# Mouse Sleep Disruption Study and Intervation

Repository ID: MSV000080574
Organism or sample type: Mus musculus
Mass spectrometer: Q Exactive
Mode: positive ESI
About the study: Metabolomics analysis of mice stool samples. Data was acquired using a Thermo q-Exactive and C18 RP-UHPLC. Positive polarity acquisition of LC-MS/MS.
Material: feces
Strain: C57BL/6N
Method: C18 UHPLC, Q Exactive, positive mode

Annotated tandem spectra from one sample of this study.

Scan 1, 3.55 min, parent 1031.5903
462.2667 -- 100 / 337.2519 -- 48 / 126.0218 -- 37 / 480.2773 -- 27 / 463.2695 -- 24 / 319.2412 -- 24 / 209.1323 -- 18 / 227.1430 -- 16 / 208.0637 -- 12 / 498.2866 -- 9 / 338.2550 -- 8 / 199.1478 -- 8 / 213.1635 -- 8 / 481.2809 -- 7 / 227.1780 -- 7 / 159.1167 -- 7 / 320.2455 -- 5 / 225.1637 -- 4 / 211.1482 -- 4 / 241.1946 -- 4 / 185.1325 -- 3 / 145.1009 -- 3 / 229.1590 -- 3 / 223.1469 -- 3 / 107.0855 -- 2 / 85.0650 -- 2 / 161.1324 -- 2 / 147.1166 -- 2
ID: Composition C52H91N2O14S2+; not identified further. Class: Steroids and steroid derivatives.
Peaks: 126.0218: C2H8NO3S+ | 159.1167: C12H15+ | 199.1478: C15H19+ | 208.0637: C7H14NO4S+ | 213.1635: C16H21+ | 227.1430: C16H19O+ | 462.2667: C26H40NO4S+
Possible structures for C26H45NO7S [2M+H]+ (probability): taurohyocholic acid, CC(CCC(=O)NCCS(=O)(=O)O)C1CCC2C3C(O)C(O)C4CC(O)CCC4(C)C3CCC12C, p=30% | other, p=70%

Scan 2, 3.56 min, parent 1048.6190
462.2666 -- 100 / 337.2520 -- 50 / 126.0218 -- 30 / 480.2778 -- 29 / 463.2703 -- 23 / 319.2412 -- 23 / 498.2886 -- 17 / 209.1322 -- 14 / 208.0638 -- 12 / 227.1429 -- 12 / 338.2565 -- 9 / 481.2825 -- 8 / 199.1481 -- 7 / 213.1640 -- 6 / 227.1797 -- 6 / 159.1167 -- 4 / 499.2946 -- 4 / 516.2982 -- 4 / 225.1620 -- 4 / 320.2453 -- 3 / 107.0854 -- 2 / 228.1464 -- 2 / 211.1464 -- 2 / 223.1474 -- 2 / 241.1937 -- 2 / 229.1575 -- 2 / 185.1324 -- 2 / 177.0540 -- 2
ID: Composition C52H94N3O14S2+; not identified further. Another ion of the same compound would help confirm this.
Peaks: 126.0218: C2H8NO3S+ | 199.1481: C15H19+ | 208.0638: C7H14NO4S+ | 213.1640: C16H21+ | 227.1429: C16H19O+ | 227.1797: C17H23+

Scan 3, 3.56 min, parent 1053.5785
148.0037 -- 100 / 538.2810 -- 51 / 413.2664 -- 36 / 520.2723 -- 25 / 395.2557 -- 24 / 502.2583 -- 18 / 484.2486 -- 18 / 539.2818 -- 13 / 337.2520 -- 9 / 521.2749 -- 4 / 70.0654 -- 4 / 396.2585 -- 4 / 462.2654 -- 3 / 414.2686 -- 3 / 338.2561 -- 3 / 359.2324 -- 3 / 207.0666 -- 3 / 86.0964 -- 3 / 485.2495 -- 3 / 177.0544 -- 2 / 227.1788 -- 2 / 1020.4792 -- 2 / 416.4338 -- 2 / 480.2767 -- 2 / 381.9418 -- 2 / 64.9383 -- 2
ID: Composition C52H90N2NaO14S2+; not identified further. Class: Steroids and steroid derivatives.

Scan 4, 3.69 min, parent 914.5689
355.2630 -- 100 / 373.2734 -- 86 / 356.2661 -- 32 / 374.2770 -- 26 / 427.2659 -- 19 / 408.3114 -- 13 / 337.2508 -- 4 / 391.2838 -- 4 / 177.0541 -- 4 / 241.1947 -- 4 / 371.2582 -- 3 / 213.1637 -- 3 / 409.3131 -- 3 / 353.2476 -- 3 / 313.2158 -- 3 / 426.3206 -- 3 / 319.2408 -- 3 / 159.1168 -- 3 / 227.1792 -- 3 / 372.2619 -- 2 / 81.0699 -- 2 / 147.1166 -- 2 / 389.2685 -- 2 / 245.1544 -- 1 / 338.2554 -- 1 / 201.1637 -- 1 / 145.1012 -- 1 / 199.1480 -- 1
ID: Unknown.

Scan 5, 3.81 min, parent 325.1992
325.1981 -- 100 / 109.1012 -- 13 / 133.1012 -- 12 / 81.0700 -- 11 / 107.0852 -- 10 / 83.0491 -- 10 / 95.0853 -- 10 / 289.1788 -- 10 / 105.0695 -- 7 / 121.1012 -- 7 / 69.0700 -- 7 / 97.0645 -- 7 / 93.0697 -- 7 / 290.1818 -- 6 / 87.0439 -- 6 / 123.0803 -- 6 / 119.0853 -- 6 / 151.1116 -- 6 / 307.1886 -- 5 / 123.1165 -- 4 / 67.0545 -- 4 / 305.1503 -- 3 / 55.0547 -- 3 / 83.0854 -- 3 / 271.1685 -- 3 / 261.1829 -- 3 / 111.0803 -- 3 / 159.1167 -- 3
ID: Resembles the [M+H-H2O]+ spectrum of FA 18:2;O3 (m/z 311.2217); the precursor differs by +O -H2. 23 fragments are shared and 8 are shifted. Ion formula C18H29O5+. The link is tentative.
Peaks: 55.0547: C4H7+ | 67.0545: C5H7+ | 69.0700: C5H9+ | 81.0700: C6H9+ | 83.0491: C5H7O+ | 83.0854: C6H11+ | 93.0697: C7H9+ | 95.0853: C7H11+ | 97.0645: C6H9O+ | 105.0695: C8H9+ | 107.0852: C8H11+ | 109.1012: C8H13+ | 111.0803: C7H11O+ | 119.0853: C9H11+ | 121.1012: C9H13+ | 123.0803: C8H11O+ | 123.1165: C9H15+ | 133.1012: C10H13+ (C8H16O5 lost) | 151.1116: C10H15O+ (C8H14O4 lost) | 159.1167: C12H15+ (C6H14O5 lost) | 271.1685: C18H23O2+ (3 H2O lost) | 289.1788: C18H25O3+ (2 H2O lost) | 307.1886: C18H27O4+ (H2O lost) | 325.1981: C18H29O5+ (precursor)

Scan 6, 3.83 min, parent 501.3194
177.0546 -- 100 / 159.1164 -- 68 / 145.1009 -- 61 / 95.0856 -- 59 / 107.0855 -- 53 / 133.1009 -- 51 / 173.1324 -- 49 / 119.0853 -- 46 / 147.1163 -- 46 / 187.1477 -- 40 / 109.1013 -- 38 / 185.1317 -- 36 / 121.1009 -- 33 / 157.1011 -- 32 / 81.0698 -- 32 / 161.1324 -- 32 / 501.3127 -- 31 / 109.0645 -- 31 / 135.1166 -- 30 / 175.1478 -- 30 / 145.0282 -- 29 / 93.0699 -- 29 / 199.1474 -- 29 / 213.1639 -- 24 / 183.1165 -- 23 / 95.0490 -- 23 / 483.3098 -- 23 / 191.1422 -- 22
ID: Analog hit: 9-acetyl-17-hydroxy-10,14-dimethyl-20-oxahexacyclo[11.9.0.0<2,10>.0<4,9>.0<14, 19>.0<19,21>]docosane | CC(=O)C12CCCCC1CC1C3CC4OC45CC(O)CCC5(C)C3CCC12C | [M+H-H2O]+ | delta +132.0423 | +C5H8O4. 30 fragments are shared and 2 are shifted. Ion formula C30H45O6+. The scaffold is a hypothesis.
Peaks: 81.0698: C6H9+ | 93.0699: C7H9+ | 95.0856: C7H11+ | 107.0855: C8H11+ | 109.1013: C8H13+ | 119.0853: C9H11+ | 121.1009: C9H13+ | 133.1009: C10H13+ | 135.1166: C10H15+ | 145.1009: C11H13+ | 147.1163: C11H15+ | 157.1011: C12H13+ | 159.1164: C12H15+ | 161.1324: C12H17+ | 173.1324: C13H17+ | 175.1478: C13H19+ | 183.1165: C14H15+ | 185.1317: C14H17+ | 187.1477: C14H19+ | 191.1422: C13H19O+ | 199.1474: C15H19+ | 213.1639: C16H21+ | 483.3098: C30H43O5+ (H2O lost)

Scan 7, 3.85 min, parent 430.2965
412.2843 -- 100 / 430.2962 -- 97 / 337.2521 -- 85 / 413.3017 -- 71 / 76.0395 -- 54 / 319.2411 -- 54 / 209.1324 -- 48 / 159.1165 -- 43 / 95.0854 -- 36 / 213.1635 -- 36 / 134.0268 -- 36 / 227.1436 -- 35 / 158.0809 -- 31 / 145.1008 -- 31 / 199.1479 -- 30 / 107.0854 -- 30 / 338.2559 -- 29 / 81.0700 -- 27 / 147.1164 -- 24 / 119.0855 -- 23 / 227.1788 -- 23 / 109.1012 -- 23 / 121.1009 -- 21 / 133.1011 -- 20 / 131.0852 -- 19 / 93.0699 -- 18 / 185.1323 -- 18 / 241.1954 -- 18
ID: Composition C26H40NO4+; not identified further. Class: Steroids and steroid derivatives.
Peaks: 76.0395: C2H6NO2+ | 81.0700: C6H9+ | 93.0699: C7H9+ | 95.0854: C7H11+ | 107.0854: C8H11+ | 109.1012: C8H13+ | 119.0855: C9H11+ | 121.1009: C9H13+ | 131.0852: C10H11+ | 133.1011: C10H13+ | 145.1008: C11H13+ | 147.1164: C11H15+ | 158.0809: C7H12NO3+ | 159.1165: C12H15+ | 185.1323: C14H17+ | 199.1479: C15H19+ | 209.1324: C16H17+ | 213.1635: C16H21+ | 227.1436: C16H19O+ | 227.1788: C17H23+ | 241.1954: C18H25+ (C8H15NO4 lost) | 319.2411: C24H31+ (C2H9NO4 lost) | 337.2521: C24H33O+ (C2H7NO3 lost) | 412.2843: C26H38NO3+ (H2O lost) | 430.2962: C26H40NO4+ (precursor)

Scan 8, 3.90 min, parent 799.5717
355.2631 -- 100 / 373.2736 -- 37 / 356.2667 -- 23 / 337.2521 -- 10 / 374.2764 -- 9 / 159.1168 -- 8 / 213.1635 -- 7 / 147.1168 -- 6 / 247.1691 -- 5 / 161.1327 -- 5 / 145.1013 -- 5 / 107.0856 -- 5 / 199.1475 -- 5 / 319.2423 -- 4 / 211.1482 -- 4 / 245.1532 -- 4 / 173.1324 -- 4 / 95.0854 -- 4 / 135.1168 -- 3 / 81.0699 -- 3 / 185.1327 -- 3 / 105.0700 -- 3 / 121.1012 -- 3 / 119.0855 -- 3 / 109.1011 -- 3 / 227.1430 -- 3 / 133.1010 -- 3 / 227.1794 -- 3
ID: Composition C48H79O9+; not identified further. Another ion of the same compound would help confirm this.
Peaks: 107.0856: C8H11+ | 145.1013: C11H13+ | 147.1168: C11H15+ | 159.1168: C12H15+ | 161.1327: C12H17+ | 199.1475: C15H19+ | 211.1482: C16H19+ | 213.1635: C16H21+ | 247.1691: C16H23O2+ | 319.2423: C24H31+ | 337.2521: C24H33O+ | 355.2631: C24H35O2+ | 373.2736: C24H37O3+

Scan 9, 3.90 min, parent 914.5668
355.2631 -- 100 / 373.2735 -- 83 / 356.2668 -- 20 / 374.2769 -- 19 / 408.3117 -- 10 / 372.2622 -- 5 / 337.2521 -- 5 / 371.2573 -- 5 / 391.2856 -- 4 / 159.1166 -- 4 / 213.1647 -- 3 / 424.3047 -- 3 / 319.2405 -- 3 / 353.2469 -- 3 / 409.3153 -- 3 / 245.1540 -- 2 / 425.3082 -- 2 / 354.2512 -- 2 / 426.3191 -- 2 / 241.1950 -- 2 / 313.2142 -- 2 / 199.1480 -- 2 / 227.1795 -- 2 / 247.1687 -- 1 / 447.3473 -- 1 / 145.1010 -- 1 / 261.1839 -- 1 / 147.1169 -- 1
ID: Unknown.

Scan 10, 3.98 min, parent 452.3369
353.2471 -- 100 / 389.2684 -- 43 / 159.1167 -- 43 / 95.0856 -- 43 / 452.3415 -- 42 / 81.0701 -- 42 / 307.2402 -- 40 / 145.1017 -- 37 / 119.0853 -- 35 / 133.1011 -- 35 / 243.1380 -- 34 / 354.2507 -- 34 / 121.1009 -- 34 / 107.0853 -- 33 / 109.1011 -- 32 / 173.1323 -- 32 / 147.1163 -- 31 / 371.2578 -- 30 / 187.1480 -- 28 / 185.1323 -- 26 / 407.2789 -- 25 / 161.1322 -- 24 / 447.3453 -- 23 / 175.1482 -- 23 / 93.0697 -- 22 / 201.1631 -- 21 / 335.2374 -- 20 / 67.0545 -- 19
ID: Composition C26H46NO5+; not identified further.
Peaks: 67.0545: C5H7+ | 81.0701: C6H9+ | 93.0697: C7H9+ | 95.0856: C7H11+ | 107.0853: C8H11+ | 109.1011: C8H13+ | 119.0853: C9H11+ | 121.1009: C9H13+ | 133.1011: C10H13+ | 145.1017: C11H13+ | 147.1163: C11H15+ | 159.1167: C12H15+ | 161.1322: C12H17+ | 173.1323: C13H17+ | 175.1482: C13H19+ | 185.1323: C14H17+ | 187.1480: C14H19+ | 201.1631: C15H21+ | 243.1380: C16H19O2+ | 307.2402: C23H31+ (C3H15NO5 lost) | 335.2374: C24H31O+ (C2H15NO4 lost) | 353.2471: C24H33O2+ (C2H13NO3 lost) | 371.2578: C24H35O3+ (C2H11NO2 lost) | 389.2684: C24H37O4+ (C2H9NO lost) | 407.2789: C24H39O5+ (C2H7N lost) | 452.3415: C26H46NO5+ (precursor)

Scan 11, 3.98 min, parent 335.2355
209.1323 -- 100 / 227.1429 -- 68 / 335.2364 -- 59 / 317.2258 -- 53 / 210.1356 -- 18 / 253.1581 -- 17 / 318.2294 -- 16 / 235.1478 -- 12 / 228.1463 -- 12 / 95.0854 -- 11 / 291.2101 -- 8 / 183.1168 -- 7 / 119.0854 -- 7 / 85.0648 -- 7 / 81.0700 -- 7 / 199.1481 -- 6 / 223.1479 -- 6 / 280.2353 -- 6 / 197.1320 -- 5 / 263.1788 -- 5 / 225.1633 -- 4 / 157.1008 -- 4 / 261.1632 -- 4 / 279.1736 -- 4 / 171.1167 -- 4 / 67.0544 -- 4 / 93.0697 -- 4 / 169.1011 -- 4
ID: Best ion formula, uncertain: C24H31O+. May be an in-source fragment of 10.
Peaks: 81.0700: C6H9+ | 85.0648: C5H9O+ | 95.0854: C7H11+ | 119.0854: C9H11+ | 157.1008: C12H13+ (C12H18O lost) | 183.1168: C14H15+ (C10H16O lost) | 197.1320: C15H17+ (C9H14O lost) | 199.1481: C15H19+ (C9H12O lost) | 209.1323: C16H17+ (C8H14O lost) | 223.1479: C17H19+ (C7H12O lost) | 225.1633: C17H21+ (C7H10O lost) | 227.1429: C16H19O+ (C8H12 lost) | 235.1478: C18H19+ (C6H12O lost) | 253.1581: C18H21O+ (C6H10 lost) | 261.1632: C20H21+ (C4H10O lost) | 263.1788: C20H23+ (C4H8O lost) | 279.1736: C20H23O+ (C4H8 lost) | 291.2101: C22H27+ (C2H4O lost) | 317.2258: C24H29+ (H2O lost) | 335.2364: C24H31O+ (precursor)

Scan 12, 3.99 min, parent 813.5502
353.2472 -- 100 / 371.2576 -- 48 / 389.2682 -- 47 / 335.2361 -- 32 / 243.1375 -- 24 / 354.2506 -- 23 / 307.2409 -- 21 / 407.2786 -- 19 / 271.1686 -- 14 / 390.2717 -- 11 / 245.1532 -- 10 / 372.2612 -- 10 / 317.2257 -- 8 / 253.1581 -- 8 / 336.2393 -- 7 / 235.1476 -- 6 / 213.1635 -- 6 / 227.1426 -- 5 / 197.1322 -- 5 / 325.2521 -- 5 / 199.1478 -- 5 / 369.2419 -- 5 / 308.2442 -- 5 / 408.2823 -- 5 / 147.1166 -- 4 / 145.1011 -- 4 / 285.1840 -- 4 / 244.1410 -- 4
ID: Composition C48H77O10+; not identified further. Class: Steroids and steroid derivatives.
Peaks: 145.1011: C11H13+ | 147.1166: C11H15+ | 197.1322: C15H17+ | 199.1478: C15H19+ | 213.1635: C16H21+ | 227.1426: C16H19O+ | 235.1476: C18H19+ | 243.1375: C16H19O2+ | 245.1532: C16H21O2+ | 253.1581: C18H21O+ | 271.1686: C18H23O2+ | 307.2409: C23H31+ | 317.2257: C24H29+ | 325.2521: C23H33O+ | 335.2361: C24H31O+ | 353.2472: C24H33O2+ | 369.2419: C24H33O3+ | 371.2576: C24H35O3+ | 389.2682: C24H37O4+ | 407.2786: C24H39O5+

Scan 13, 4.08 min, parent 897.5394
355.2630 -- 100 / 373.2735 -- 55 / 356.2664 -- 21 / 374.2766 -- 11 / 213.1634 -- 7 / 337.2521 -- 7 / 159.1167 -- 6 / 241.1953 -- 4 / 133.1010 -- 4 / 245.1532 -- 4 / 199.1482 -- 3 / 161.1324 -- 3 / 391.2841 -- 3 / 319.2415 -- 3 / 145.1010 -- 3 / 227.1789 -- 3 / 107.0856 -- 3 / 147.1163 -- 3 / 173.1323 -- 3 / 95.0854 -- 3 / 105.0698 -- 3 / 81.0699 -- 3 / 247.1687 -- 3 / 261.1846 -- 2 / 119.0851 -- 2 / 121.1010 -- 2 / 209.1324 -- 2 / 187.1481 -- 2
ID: No annotation.

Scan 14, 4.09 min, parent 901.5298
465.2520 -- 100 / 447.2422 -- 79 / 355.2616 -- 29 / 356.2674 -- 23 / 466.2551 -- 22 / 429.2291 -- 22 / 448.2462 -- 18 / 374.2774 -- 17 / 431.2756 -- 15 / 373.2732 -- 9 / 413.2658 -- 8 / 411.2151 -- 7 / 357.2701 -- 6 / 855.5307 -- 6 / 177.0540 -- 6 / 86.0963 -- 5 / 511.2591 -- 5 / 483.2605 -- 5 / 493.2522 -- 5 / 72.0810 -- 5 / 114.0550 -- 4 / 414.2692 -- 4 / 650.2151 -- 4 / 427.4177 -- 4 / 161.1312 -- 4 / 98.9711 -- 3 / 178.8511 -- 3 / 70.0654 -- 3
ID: No confident match or formula.

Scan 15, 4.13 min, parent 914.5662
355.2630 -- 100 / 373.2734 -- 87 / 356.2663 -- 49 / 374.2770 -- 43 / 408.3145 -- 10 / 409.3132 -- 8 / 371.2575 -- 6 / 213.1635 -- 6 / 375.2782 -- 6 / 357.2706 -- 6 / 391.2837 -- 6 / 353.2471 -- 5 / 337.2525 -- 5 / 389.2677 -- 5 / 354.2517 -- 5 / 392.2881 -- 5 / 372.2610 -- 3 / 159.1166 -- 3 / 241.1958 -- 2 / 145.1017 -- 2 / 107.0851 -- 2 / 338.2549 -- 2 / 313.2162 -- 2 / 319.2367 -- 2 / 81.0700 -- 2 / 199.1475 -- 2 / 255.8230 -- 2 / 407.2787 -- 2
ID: Unassigned.

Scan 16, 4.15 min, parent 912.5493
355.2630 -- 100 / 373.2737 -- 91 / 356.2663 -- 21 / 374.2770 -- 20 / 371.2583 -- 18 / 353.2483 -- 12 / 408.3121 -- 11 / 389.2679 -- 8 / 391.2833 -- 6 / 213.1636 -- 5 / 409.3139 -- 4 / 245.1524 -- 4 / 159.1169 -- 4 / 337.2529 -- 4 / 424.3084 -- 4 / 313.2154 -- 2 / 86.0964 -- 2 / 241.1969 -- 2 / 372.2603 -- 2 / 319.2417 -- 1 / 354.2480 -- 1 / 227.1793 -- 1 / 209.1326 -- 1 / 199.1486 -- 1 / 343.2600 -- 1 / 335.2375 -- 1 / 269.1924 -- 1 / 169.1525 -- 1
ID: Unknown.

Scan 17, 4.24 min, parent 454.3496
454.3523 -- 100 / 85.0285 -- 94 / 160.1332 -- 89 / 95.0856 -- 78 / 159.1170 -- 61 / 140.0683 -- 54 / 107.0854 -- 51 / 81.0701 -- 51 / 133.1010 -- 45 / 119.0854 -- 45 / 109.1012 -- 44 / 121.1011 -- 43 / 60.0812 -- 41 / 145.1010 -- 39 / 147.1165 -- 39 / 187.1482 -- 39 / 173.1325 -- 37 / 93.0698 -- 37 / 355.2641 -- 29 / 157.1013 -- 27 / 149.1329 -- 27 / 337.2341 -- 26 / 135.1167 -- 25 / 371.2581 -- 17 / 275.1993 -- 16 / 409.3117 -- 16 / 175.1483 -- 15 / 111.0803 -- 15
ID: Level 3: CAR 19:2;O | C26H47NO5 | [M+H]+. Only the carbons, unsaturation and extra oxygens of the chain are known.
Peaks: 60.0812: C3H10N+ | 81.0701: C6H9+ | 85.0285: C4H5O2+ | 93.0698: C7H9+ | 95.0856: C7H11+ | 107.0854: C8H11+ | 109.1012: C8H13+ | 111.0803: C7H11O+ | 119.0854: C9H11+ | 121.1011: C9H13+ | 133.1010: C10H13+ | 135.1167: C10H15+ | 145.1010: C11H13+ | 147.1165: C11H15+ | 149.1329: C11H17+ | 157.1013: C12H13+ | 159.1170: C12H15+ | 160.1332: C8H18NO2+ | 173.1325: C13H17+ | 175.1483: C13H19+ | 187.1482: C14H19+ | 355.2641: C24H35O2+ (C2H13NO3 lost) | 454.3523: C26H48NO5+ (precursor)

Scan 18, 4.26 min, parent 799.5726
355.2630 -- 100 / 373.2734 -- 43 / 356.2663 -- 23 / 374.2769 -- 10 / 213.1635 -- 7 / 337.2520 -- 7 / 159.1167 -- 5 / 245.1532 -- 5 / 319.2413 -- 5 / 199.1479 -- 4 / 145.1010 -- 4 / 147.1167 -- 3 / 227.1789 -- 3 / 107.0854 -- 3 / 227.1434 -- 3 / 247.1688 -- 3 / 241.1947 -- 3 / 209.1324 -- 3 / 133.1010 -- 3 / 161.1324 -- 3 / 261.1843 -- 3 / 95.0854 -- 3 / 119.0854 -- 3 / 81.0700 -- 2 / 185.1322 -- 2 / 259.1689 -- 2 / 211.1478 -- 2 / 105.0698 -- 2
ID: Composition C48H79O9+; not identified further. Another ion of the same compound would help confirm this.
Peaks: 159.1167: C12H15+ | 199.1479: C15H19+ | 213.1635: C16H21+ | 245.1532: C16H21O2+ | 319.2413: C24H31+ | 337.2520: C24H33O+ | 355.2630: C24H35O2+ | 373.2734: C24H37O3+

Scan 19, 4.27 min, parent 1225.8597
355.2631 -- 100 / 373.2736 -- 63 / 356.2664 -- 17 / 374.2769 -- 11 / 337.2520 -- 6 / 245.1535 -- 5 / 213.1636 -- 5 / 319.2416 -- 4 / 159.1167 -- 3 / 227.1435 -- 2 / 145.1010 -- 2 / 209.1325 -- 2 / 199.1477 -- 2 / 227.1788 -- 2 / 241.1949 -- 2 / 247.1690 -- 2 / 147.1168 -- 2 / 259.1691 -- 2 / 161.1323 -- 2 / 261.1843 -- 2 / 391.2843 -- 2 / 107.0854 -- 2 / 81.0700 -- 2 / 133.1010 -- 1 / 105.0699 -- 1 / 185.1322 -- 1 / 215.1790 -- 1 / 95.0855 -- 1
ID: Not annotated.

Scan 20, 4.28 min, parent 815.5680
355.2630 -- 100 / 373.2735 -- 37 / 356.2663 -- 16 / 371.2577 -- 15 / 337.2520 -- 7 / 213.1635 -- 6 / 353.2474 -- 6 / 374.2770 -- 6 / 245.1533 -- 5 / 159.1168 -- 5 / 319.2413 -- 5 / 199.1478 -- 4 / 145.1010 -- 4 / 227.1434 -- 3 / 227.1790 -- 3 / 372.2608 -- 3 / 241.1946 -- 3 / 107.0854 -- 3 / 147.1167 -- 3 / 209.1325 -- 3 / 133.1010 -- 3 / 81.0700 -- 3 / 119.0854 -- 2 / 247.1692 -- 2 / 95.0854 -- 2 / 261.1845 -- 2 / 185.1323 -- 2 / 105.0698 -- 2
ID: No annotation.

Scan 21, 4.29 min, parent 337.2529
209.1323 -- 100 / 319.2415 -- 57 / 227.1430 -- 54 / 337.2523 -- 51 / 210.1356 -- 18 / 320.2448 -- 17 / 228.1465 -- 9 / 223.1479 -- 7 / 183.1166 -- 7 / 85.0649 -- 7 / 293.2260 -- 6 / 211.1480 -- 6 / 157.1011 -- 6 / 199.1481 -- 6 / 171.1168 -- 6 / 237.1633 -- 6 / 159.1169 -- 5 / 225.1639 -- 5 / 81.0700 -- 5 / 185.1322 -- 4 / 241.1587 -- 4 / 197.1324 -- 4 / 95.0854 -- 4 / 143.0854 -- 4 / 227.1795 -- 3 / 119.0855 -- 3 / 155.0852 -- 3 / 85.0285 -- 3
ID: Best ion formula, uncertain: C24H33O+.
Peaks: 81.0700: C6H9+ | 85.0649: C5H9O+ | 95.0854: C7H11+ | 157.1011: C12H13+ (C12H20O lost) | 159.1169: C12H15+ (C12H18O lost) | 171.1168: C13H15+ (C11H18O lost) | 183.1166: C14H15+ (C10H18O lost) | 185.1322: C14H17+ (C10H16O lost) | 197.1324: C15H17+ (C9H16O lost) | 199.1481: C15H19+ (C9H14O lost) | 209.1323: C16H17+ (C8H16O lost) | 211.1480: C16H19+ (C8H14O lost) | 223.1479: C17H19+ (C7H14O lost) | 225.1639: C17H21+ (C7H12O lost) | 227.1430: C16H19O+ (C8H14 lost) | 237.1633: C18H21+ (C6H12O lost) | 241.1587: C17H21O+ (C7H12 lost) | 293.2260: C22H29+ (C2H4O lost) | 319.2415: C24H31+ (H2O lost) | 337.2523: C24H33O+ (precursor)

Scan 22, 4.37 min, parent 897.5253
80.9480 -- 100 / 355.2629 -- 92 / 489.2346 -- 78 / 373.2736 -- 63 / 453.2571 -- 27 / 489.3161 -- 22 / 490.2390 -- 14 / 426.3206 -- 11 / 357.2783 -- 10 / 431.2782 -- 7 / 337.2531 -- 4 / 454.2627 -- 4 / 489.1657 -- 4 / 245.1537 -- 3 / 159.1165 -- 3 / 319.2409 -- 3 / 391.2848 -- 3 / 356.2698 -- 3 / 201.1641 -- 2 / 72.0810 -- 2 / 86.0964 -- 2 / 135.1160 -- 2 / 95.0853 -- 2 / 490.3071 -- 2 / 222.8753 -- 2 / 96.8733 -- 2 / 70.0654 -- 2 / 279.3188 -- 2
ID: Not annotated.
